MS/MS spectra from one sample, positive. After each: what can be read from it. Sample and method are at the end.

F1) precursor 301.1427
(55.0181,27) (C3H3O+) | (93.0697,90) (C7H9+) | (111.0802,78) (C7H11O+) | (190.0620,114) (C11H10O3+•) | (191.0697,47) (C11H11O3+) | (203.0699,192) (C12H11O3+) | (217.0491,350) (C12H9O4+) | (217.0847,29) (C13H13O3+) | (227.0698,171) (C14H11O3+) | (228.0767,61) | (241.0852,92) (C15H13O3+) | (245.0803,153) (C14H13O4+) | (254.0931,61) | (255.1001,33) (C16H15O3+) | (255.1373,28) (C17H19O2+) | (265.1218,33) (C18H17O2+) | (268.1088,70) (C17H16O3+•) | (282.2786,37) | (283.1322,653) (C18H19O3+) | (284.1355,79) | (301.1423,999) (C18H21O4+ (precursor))
Result: Composition C18H21O4+; not identified further. It comes off at 369 s.

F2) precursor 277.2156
(55.0544,96) (C4H7+) | (67.0542,205) (C5H7+) | (69.0698,140) (C5H9+) | (79.0541,347) (C6H7+) | (81.0697,310) (C6H9+) | (83.0854,107) (C6H11+) | (91.0541,83) (C7H7+) | (93.0697,644) (C7H9+) | (95.0853,256) (C7H11+) | (105.0697,94) (C8H9+) | (107.0853,474) (C8H11+) | (109.1010,200) (C8H13+) | (119.0853,115) (C9H11+) | (121.1010,517) (C9H13+) | (133.1009,162) (C10H13+) | (135.1166,767) (C10H15+) | (137.0595,93) (C8H9O2+) | (147.1165,105) (C11H15+) | (149.1322,322) (C11H17+) | (163.1478,96) (C12H19+) | (259.0595,84) | (277.2156,999) (C18H29O2+ (precursor))
Result: Composition C18H29O2+; not identified further. It comes off at 371 s.

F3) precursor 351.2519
(67.0542,165) (C5H7+) | (71.0854,460) (C5H11+) | (79.0541,165) (C6H7+) | (81.0697,275) (C6H9+) | (91.0540,119) (C7H7+) | (93.0697,339) (C7H9+) | (95.0853,229) (C7H11+) | (99.0802,372) (C6H11O+) | (105.0697,130) (C8H9+) | (107.0853,220) (C8H11+) | (109.1009,112) (C8H13+) | (119.0853,127) (C9H11+) | (121.1009,254) (C9H13+) | (133.1009,130) (C10H13+) | (135.1165,320) (C10H15+) | (151.1114,163) (C10H15O+) | (161.1320,138) (C12H17+) | (179.1426,999) (C12H19O+) | (277.2155,379) (C18H29O2+) | (281.0017,481) | (323.1630,558) | (351.2516,413) (C21H35O4+ (precursor))
Result: Composition C21H35O4+; not identified further. It comes off at 371 s.

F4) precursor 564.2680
(70.0651,999) (C4H8N+) | (96.0806,69) (C6H10N+) | (116.0704,43) (C5H10NO2+) | (120.0805,179) (C8H10N+) | (124.0755,41) (C7H10NO+) | (142.0860,348) (C7H12NO2+) | (268.1326,253) (C17H18NO2+) | (296.1273,131) (C18H18NO3+) | (365.1850,303) (C22H25N2O3+) | (366.1884,42) | (396.1796,167) (C23H26NO5+) | (411.1904,171) (C23H27N2O5+) | (439.2219,54) (C25H31N2O5+) | (467.2165,108) (C26H31N2O6+) | (536.2746,261) (C30H38N3O6+) | (537.2775,49) | (564.2712,90) (C31H38N3O7+ (precursor))
Result: Likely formula C31H37N3O7 ([M+H]+, ion C31H38N3O7+). It comes off at 374 s.
Ranked candidates for C31H37N3O7 [M+H]+: CC1NC(=O)C(C(C)C)OC(=O)C(Cc2ccccc2)NC(=O)C(Cc2ccccc2)OC(=O)C2CCCN2C1=O (in silico) 18%; something else 82%

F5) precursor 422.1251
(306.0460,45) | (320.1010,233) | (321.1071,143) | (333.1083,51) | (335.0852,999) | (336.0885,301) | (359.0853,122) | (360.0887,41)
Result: Unknown. It comes off at 374 s.

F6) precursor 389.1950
(111.0802,138) (C7H11O+) | (243.1375,121) (C16H19O2+) | (255.1003,70) (C16H15O3+) | (257.1524,142) (C17H21O2+) | (267.1373,249) (C18H19O2+) | (285.1477,999) (C18H21O3+) | (286.1510,115) | (289.0980,211) | (311.1271,85) (C19H19O4+) | (311.1628,668) (C20H23O3+) | (312.1662,105) | (317.0923,59) | (317.1294,100) | (327.1571,80) (C20H23O4+) | (329.1735,116) (C20H25O4+) | (345.1239,548) | (345.1685,458) (C20H25O5+) | (346.1273,86) | (346.1721,63) | (353.1740,211) (C22H25O4+) | (371.1847,466) (C22H27O5+) | (372.1883,62)
Result: Likely formula C22H28O6 ([M+H]+, ion C22H29O6+). It comes off at 375 s.
Ranked candidates for C22H28O6 [M+H]+: CCCC1=CC(O)Oc2c(C(=O)C(C)C(C)O)c(O)c3c(c21)OC(C)(C)C=C3 16%; something else 84%

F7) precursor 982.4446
(69.0334,999) (C4H5O+) | (87.0438,61) (C4H7O2+) | (155.0698,680) (C8H11O3+) | (173.0804,67) (C8H13O4+) | (241.1064,138) (C12H17O5+) | (259.1170,88) (C12H19O6+) | (327.1428,48) (C16H23O7+) | (345.1533,81) (C16H25O8+)
Result: Likely formula C44H68O23 ([M+NH4]+, ion C44H72NO23+). It comes off at 377 s.
Ranked candidates for C44H68O23 [M+NH4]+: CC(O)CC(=O)OC(C)CC(=O)OC(C)CC(=O)OC(C)CC(=O)OC(C)CC(=O)OC(C)CC(=O)OC(C)CC(=O)OC(C)CC(=O)OC(C)CC(=O)OC(C)CC(=O)OC(C)CC(=O)O (in silico) 19%; something else 81%

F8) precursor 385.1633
(55.0181,225) (C3H3O+) | (69.0698,384) (C5H9+) | (111.0802,637) (C7H11O+) | (243.0646,98) (C14H11O4+) | (251.1057,210) (C17H15O2+) | (257.0801,121) (C15H13O4+) | (265.1214,249) (C18H17O2+) | (275.0897,179) (C15H15O5+) | (285.0752,624) (C16H13O5+) | (287.0908,723) (C16H15O5+) | (289.1219,116) (C20H17O2+) | (293.1163,267) (C19H17O3+) | (297.0755,159) (C17H13O5+) | (299.0905,650) (C17H15O5+) | (307.1320,325) (C20H19O3+) | (317.1001,218) (C17H17O6+) | (325.1424,325) (C20H21O4+) | (335.1268,220) (C21H19O4+) | (349.1425,103) (C22H21O4+) | (353.1372,325) (C21H21O5+) | (367.1529,392) (C22H23O5+) | (385.1625,999) (C22H25O6+ (precursor))
Result: Composition C22H25O6+; not identified further. It comes off at 378 s.

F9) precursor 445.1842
(83.0489,69) (C5H7O+) | (111.0802,153) (C7H11O+) | (194.0934,130) (C11H14O3+•) | (221.1166,96) (C13H17O3+) | (248.1036,108) (C14H16O4+•) | (285.1126,158) (C17H17O4+) | (297.1476,118) (C19H21O3+) | (313.1075,116) (C18H17O5+) | (315.0854,112) (C17H15O6+) | (325.1425,87) (C20H21O4+) | (327.1221,139) (C19H19O5+) | (341.1371,141) (C20H21O5+) | (343.1527,70) (C20H23O5+) | (347.1115,69) (C18H19O7+) | (361.1429,107) (C23H21O4+) | (371.1483,114) (C21H23O6+) | (385.1638,169) (C22H25O6+) | (401.1577,216) (C22H25O7+) | (403.1748,138) (C22H27O7+) | (413.1578,182) (C23H25O7+) | (427.1741,155) (C24H27O7+) | (445.1874,999) (C24H29O8+ (precursor))
Result: Composition C24H29O8+; not identified further. It comes off at 378 s.

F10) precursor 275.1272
(167.0334,17) (C8H7O4+) | (206.0568,10) | (219.0646,30) (C12H11O4+) | (245.0800,10) (C14H13O4+) | (246.0882,140) (C14H14O4+•) | (247.0938,21) | (257.0803,10) | (260.1039,10) | (275.1272,999) (C16H19O4+ (precursor))
Result: Ion formula probably C16H19O4+. It comes off at 379 s.

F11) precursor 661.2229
(209.1530,12) (C13H21O2+) | (387.0461,10) (C20H12NaO7+) | (401.0970,13) (C22H18NaO6+) | (402.1072,13) | (429.0917,19) (C23H18NaO7+) | (457.1989,14) | (467.1829,13) | (471.0944,17) | (485.1926,71) (C28H30NaO6+) | (489.1131,19) (C25H22NaO9+) | (495.1768,17) (C29H28NaO6+) | (513.1879,71) | (514.1930,12) | (523.1707,10) (C30H28NaO7+) | (541.1824,37) | (545.2136,45) | (555.1955,12) (C31H32NaO8+) | (573.2079,164) (C31H34NaO9+) | (574.2104,19) | (601.2030,44) (C32H34NaO10+) | (633.2285,23) (C33H38NaO11+) | (661.2234,999) (C34H38NaO12+ (precursor))
Result: [M+Na]+ of C34H38O12; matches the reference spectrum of CC(=O)OC1(C)C(=O)C2=COC3(C=C2C(=C2C(=O)C(C)(OC(C)=O)C(=O)C4=COC5(CCCC(C)O5)CC42)C1=O)CCCC(C)O3. A positional isomer or stereoisomer could give the same spectrum. It comes off at 383 s.

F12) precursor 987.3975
(195.0624,517) (C8H12NaO4+) | (196.0658,56) | (213.0731,62) (C8H14NaO5+) | (281.0989,999) (C12H18NaO6+) | (282.1023,168) | (299.1093,93) (C12H20NaO7+) | (367.1352,637) (C16H24NaO8+) | (368.1387,139) | (385.1456,84) (C16H26NaO9+) | (453.1719,383) (C20H30NaO10+) | (454.1754,105) | (471.1820,82) (C20H32NaO11+) | (539.2089,251) | (540.2122,86) | (557.2183,92) (C24H38NaO13+) | (625.2444,156) (C28H42NaO14+) | (626.2476,59) | (643.2543,71) (C28H44NaO15+) | (711.2802,96) (C32H48NaO16+) | (729.2909,50) (C32H50NaO17+) | (797.3165,51) (C36H54NaO18+) | (987.3991,967) (C44H68NaO23+ (precursor))
Result: Likely formula C44H68O23 ([M+Na]+, ion C44H68NaO23+). It comes off at 387 s.
Ranked candidates for C44H68O23 [M+Na]+: CC(O)CC(=O)OC(C)CC(=O)OC(C)CC(=O)OC(C)CC(=O)OC(C)CC(=O)OC(C)CC(=O)OC(C)CC(=O)OC(C)CC(=O)OC(C)CC(=O)OC(C)CC(=O)OC(C)CC(=O)O (in silico) 22%; something else 78%

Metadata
Organism or sample type: Alternaria
Mass spectrometer: Q Exactive
Method: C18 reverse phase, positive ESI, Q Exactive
Material: fungal culture extract
Time: 3 weeks
Extract: ethyl acetate
Title: Chemical and Genetic Fungal Diversity
